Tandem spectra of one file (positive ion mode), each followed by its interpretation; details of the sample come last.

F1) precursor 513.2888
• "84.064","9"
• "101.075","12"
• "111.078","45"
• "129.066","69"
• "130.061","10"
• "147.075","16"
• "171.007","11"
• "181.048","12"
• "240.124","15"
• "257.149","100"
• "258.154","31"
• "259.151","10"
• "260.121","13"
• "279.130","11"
Composition C24H41N4O8+; not identified further. Class: Carboxylic acids and derivatives. Estimated probability 0.94. Retention time: 175 s.
Peak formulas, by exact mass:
129.066 C5H9N2O2+
130.061 C4H8N3O2+
147.075 C5H11N2O3+
181.048 C9H9O4+
240.124 C12H18NO4+
257.149 C12H21N2O4+
279.130 C9H19N4O6+

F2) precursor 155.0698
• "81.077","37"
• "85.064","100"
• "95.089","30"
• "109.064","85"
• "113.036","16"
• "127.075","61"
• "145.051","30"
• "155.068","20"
Composition C8H11O3+; not identified further. Estimated probability 1.00. Retention time: 180 s.
Peak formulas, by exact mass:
85.064 C5H9O+
109.064 C7H9O+
127.075 C7H11O2+
155.068 C8H11O3+ (precursor)

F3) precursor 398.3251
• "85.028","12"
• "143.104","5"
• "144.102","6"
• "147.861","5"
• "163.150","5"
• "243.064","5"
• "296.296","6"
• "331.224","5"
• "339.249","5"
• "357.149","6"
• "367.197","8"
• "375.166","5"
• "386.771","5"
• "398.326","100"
Fragments are those of a acylcarnitine. Mass fits CAR 16:1, C23H43NO4, as [M+H]+. Retention time: 357 s.
Peak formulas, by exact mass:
85.028 C4H5O2+
144.102 C7H14NO2+
296.296 C19H38NO+
398.326 C23H44NO4+ (precursor)

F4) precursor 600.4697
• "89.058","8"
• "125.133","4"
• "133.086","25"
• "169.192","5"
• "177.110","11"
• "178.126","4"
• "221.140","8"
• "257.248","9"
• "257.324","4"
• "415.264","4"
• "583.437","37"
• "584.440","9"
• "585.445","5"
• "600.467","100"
Composition C30H66NO10+; not identified further. Estimated probability 0.94. Retention time: 408 s.
Peak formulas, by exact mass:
89.058 C4H9O2+
125.133 C9H17+
133.086 C6H13O3+
257.248 C16H33O2+
583.437 C30H63O10+
600.467 C30H66NO10+ (precursor)

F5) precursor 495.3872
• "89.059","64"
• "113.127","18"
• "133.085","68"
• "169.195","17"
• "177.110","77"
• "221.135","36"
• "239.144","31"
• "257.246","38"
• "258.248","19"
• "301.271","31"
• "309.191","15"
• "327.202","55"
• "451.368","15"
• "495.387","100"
C26H55O8+; most likely C26H54O8 as [M+H]+. No structure assigned. Class: Organooxygen compounds. Estimated probability 0.90. Retention time: 412 s.
Peak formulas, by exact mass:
89.059 C4H9O2+
133.085 C6H13O3+
169.195 C12H25+
177.110 C8H17O4+
257.246 C16H33O2+
301.271 C18H37O3+
309.191 C14H29O7+
327.202 C14H31O8+
495.387 C26H55O8+ (precursor)
Ranked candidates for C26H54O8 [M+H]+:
48% Dodecylheptaglycol, CCCCCCCCCCCCOCCOCCOCCOCCOCCOCCOCCO
52% none of these

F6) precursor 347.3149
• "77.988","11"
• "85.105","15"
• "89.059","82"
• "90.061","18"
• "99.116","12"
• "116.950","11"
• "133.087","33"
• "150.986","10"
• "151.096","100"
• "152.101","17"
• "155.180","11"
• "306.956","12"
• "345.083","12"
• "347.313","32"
C20H43O4+; most likely C20H42O4 as [M+H]+. No structure assigned. Estimated probability 0.93. Retention time: 460 s.
Peak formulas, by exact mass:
99.116 C7H15+
151.096 C6H15O4+
155.180 C11H23+
347.313 C20H43O4+ (precursor)
Ranked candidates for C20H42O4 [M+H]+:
43% 2-[2-(2-tetradecoxyethoxy)ethoxy]ethanol, CCCCCCCCCCCCCCOCCOCCOCCO
4% 1-[2-[2-(2-hexoxyethoxy)ethoxy]ethoxy]octane, CCCCCCCCOCCOCCOCCOCCCCCC
53% none of these

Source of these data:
Sample origin: Homo sapiens
Acquired on: maXis
This injection: material: skin swab, Armpit; clinical group: healthy; treatment: personal products resumed; time: week 8.5; method: C18 positive ESI, maXis Q-TOF
Title: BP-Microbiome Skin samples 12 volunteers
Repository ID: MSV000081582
